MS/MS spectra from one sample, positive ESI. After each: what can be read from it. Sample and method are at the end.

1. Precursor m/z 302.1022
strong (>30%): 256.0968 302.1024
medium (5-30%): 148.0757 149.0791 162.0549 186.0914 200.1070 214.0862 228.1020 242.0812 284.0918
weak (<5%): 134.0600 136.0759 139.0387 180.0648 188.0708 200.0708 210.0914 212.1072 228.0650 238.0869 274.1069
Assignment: Composition C16H16NO5+; not identified further. Confidence 0.99. Retention 188 s.
Fragment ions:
- 302.1024 = C16H16NO5+ precursor
- 284.0918 = C16H14NO4+ (H2O lost)
- 256.0968 = C15H14NO3+ (CH2O2 lost)
- 242.0812 = C14H12NO3+ (C2H4O2 lost)
- 228.1020 = C14H14NO2+ (C2H2O3 lost)
- 214.0862 = C13H12NO2+ (C3H4O3 lost)
- 200.1070 = C13H14NO+
- 186.0914 = C12H12NO+
- 162.0549 = C9H8NO2+
- 148.0757 = C9H10NO+
- 136.0759 = C8H10NO+

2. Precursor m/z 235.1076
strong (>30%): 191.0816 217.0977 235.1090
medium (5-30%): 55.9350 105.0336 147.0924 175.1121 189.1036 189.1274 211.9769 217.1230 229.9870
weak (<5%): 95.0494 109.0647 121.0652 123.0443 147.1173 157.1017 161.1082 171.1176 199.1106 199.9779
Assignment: Ion C12H15N2O3+, likely [M+H]+ of C12H14N2O3; structure open. Confidence 0.93. Retention 160 s.
Structure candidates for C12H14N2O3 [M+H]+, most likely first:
- 4-(2-hydroxyethyl)-6,7-dimethyl-1H-quinoxaline-2,3-dione, Cc1cc2[nH]c(=O)c(=O)n(CCO)c2cc1C: 0.29
- none of these: 0.71
Fragment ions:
- 235.1090 = C12H15N2O3+ precursor
- 217.0977 = C12H13N2O2+ (H2O lost)
- 191.0816 = C10H11N2O2+ (C2H4O lost)
- 161.1082 = C10H13N2+ (C2H2O3 lost)
- 147.1173 = C11H15+ (CN2O3 lost)
- 147.0924 = C9H11N2+ (C3H4O3 lost)
- 123.0443 = C7H7O2+
- 121.0652 = C8H9O+
- 109.0647 = C7H9O+
- 105.0336 = C7H5O+
- 95.0494 = C6H7O+

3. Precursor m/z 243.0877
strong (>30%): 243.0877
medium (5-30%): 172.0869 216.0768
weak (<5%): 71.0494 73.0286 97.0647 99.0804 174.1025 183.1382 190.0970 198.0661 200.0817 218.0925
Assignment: lumichrome, C12H10N4O2, [M+H]+, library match (level 2). SMILES Cc1cc2nc3[nH]c(=O)[nH]c(=O)c3nc2cc1C. Compound class: Pteridines and derivatives. Retention 176 s.
Fragment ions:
- 243.0877 = C12H11N4O2+ precursor
- 216.0768 = C11H10N3O2+ (HCN lost)
- 200.0817 = C11H10N3O+ (HNCO lost)
- 198.0661 = C11H8N3O+ (CH3NO lost)
- 172.0869 = C10H10N3+ (C2HNO2 lost)

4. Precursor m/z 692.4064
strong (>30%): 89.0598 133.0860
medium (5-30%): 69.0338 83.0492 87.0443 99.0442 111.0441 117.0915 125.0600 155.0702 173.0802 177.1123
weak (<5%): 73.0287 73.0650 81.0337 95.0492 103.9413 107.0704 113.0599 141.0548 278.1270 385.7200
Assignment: Ion C30H62NO16+, likely [M+NH4]+ of C30H58O16; structure open. Confidence 0.95. Retention 169 s.
Fragment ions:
- 177.1123 = C8H17O4+
- 173.0802 = C8H13O4+
- 155.0702 = C8H11O3+
- 141.0548 = C7H9O3+
- 133.0860 = C6H13O3+
- 125.0600 = C7H9O2+
- 117.0915 = C6H13O2+
- 113.0599 = C6H9O2+
- 111.0441 = C6H7O2+
- 99.0442 = C5H7O2+
- 89.0598 = C4H9O2+
- 87.0443 = C4H7O2+
- 83.0492 = C5H7O+
- 73.0287 = C3H5O2+
- 69.0338 = C4H5O+

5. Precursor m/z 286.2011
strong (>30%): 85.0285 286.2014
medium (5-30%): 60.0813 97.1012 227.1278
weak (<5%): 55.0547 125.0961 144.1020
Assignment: Composition C15H28NO4+; not identified further. Class: Fatty Acyls. Confidence 1.00. Retention 185 s.
Fragment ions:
- 286.2014 = C15H28NO4+ precursor
- 227.1278 = C12H19O4+ (C3H9N lost)
- 97.1012 = C7H13+
- 85.0285 = C4H5O2+
- 60.0813 = C3H10N+

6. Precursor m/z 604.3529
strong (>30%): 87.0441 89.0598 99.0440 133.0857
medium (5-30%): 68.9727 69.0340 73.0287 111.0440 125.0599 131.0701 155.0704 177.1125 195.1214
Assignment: Ion C26H54NO14+, likely [M+NH4]+ of C26H50O14; structure open. Confidence 0.92. Retention 162 s.
Structure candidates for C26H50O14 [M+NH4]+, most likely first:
- OCCOCCOCCOCCOCCOC1COC2C(OCCOCCOCCOCCOCCO)COC12 (in silico): 0.11
- OCCOCCOCCOCCOCCOCCOC1COC2C(OCCOCCOCCOCCO)COC12 (in silico): 0.04
- none of these: 0.85
Fragment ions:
- 177.1125 = C8H17O4+
- 155.0704 = C8H11O3+
- 133.0857 = C6H13O3+
- 131.0701 = C6H11O3+
- 125.0599 = C7H9O2+
- 111.0440 = C6H7O2+
- 99.0440 = C5H7O2+
- 89.0598 = C4H9O2+
- 87.0441 = C4H7O2+
- 73.0287 = C3H5O2+
- 69.0340 = C4H5O+

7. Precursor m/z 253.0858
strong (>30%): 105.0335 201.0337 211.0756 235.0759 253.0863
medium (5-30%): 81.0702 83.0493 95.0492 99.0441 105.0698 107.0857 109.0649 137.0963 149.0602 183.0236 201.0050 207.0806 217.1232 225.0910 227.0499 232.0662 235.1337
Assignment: Composition C16H13O3+; not identified further. Confidence 0.99. Retention 183 s.
Fragment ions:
- 253.0863 = C16H13O3+ precursor
- 235.0759 = C16H11O2+ (H2O lost)
- 225.0910 = C15H13O2+ (CO lost)
- 211.0756 = C14H11O2+ (C2H2O lost)
- 207.0806 = C15H11O+ (CH2O2 lost)
- 149.0602 = C9H9O2+
- 105.0698 = C8H9+
- 105.0335 = C7H5O+
- 99.0441 = C5H7O2+
- 95.0492 = C6H7O+
- 83.0493 = C5H7O+

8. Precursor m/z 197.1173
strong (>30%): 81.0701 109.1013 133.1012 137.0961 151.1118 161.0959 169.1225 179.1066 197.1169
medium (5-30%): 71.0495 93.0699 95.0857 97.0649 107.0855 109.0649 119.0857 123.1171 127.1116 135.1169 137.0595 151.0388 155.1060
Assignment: Ion C11H17O3+, likely [M+H]+ of C11H16O3; structure open. Confidence 0.74. Retention 153 s.
Structure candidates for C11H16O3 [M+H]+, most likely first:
- Loliolide, CC1(C)CC(O)CC2(C)OC(=O)C=C12: 0.28
- none of these: 0.72
Fragment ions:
- 197.1169 = C11H17O3+ precursor
- 179.1066 = C11H15O2+ (H2O lost)
- 169.1225 = C10H17O2+ (CO lost)
- 161.0959 = C11H13O+ (2 H2O lost)
- 155.1060 = C9H15O2+ (C2H2O lost)
- 151.1118 = C10H15O+ (CH2O2 lost)
- 137.0961 = C9H13O+ (C2H4O2 lost)
- 137.0595 = C8H9O2+ (C3H8O lost)
- 135.1169 = C10H15+ (CH2O3 lost)
- 133.1012 = C10H13+ (CH2O2 + H2O lost)
- 127.1116 = C8H15O+ (C3H2O2 lost)
- 123.1171 = C9H15+ (C2H2O3 lost)
- 119.0857 = C9H11+ (C2H6O3 lost)
- 109.1013 = C8H13+ (C3H4O3 lost)
- 109.0649 = C7H9O+ (C4H8O2 lost)
- 107.0855 = C8H11+ (C3H6O3 lost)
- 97.0649 = C6H9O+
- 95.0857 = C7H11+
- 93.0699 = C7H9+
- 81.0701 = C6H9+
- 71.0495 = C4H7O+

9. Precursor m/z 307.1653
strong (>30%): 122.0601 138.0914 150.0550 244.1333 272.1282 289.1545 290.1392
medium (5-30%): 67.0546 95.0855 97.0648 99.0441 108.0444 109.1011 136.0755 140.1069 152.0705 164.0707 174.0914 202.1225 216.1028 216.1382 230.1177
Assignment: Composition C16H23N2O4+; not identified further. Confidence 0.98. Retention 189 s.
Fragment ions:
- 290.1392 = C16H20NO4+ (NH3 lost)
- 289.1545 = C16H21N2O3+ (H2O lost)
- 272.1282 = C16H18NO3+ (H2O + NH3 lost)
- 244.1333 = C15H18NO2+ (CH5NO2 lost)
- 230.1177 = C14H16NO2+ (C2H7NO2 lost)
- 216.1382 = C14H18NO+ (C2H5NO3 lost)
- 216.1028 = C13H14NO2+ (C3H9NO2 lost)
- 202.1225 = C13H16NO+
- 174.0914 = C11H12NO+
- 164.0707 = C9H10NO2+
- 152.0705 = C8H10NO2+
- 150.0550 = C8H8NO2+
- 140.1069 = C8H14NO+
- 138.0914 = C8H12NO+
- 136.0755 = C8H10NO+
- 122.0601 = C7H8NO+
- 109.1011 = C8H13+
- 108.0444 = C6H6NO+
- 99.0441 = C5H7O2+
- 97.0648 = C6H9O+
- 95.0855 = C7H11+
- 67.0546 = C5H7+

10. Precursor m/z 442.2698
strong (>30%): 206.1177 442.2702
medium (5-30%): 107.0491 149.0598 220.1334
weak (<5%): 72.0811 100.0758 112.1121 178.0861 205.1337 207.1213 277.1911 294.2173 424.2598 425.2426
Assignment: Ion C25H36N3O4+, likely [M+H]+ of C25H35N3O4; structure open. Class: Phenols. Confidence 0.95. Retention 157 s.
Structure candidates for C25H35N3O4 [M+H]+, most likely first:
- NCCCCN(CCCNC(=O)CCc1ccc(O)cc1)C(=O)CCc1ccc(O)cc1 (in silico): 0.17
- O=C(CCc1ccc(O)cc1)NCCCCNCCCNC(=O)CCc1ccc(O)cc1 (in silico): 0.03
- none of these: 0.80
Fragment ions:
- 442.2702 = C25H36N3O4+ precursor
- 220.1334 = C13H18NO2+
- 206.1177 = C12H16NO2+
- 149.0598 = C9H9O2+
- 107.0491 = C7H7O+
- 72.0811 = C4H10N+

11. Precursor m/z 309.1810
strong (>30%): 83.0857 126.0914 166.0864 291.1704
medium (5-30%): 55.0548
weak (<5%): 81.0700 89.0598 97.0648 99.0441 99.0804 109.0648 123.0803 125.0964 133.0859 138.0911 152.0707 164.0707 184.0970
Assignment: Formula only (level 4): C16H24N2O4, [M+H]+. Retention 169 s.
Fragment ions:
- 291.1704 = C16H23N2O3+ (H2O lost)
- 166.0864 = C9H12NO2+
- 126.0914 = C7H12NO+
- 83.0857 = C6H11+
- 55.0548 = C4H7+

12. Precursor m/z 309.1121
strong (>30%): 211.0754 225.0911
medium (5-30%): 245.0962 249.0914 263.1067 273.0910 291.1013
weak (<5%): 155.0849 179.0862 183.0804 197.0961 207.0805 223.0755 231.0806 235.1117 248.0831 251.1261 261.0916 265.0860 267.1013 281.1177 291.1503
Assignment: Composition C19H17O4+; not identified further. Confidence 1.00. Retention 156 s.
Fragment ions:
- 291.1013 = C19H15O3+ (H2O lost)
- 273.0910 = C19H13O2+ (2 H2O lost)
- 263.1067 = C18H15O2+ (CH2O2 lost)
- 249.0914 = C17H13O2+ (C2H4O2 lost)
- 245.0962 = C18H13O+ (CH2O2 + H2O lost)
- 225.0911 = C15H13O2+ (C4H4O2 lost)
- 223.0755 = C15H11O2+ (C4H6O2 lost)
- 211.0754 = C14H11O2+ (C5H6O2 lost)

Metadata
Organism: Homo sapiens
MS platform: Q Exactive
Clinical group: Staphylococcus aureus device infection
Material: feces swab
Method: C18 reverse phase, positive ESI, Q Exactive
Time: day 2
Treatment: bacteriophage therapy with antibiotics
Extract: ethanol-water (9:1)
Title: Bacteriophage
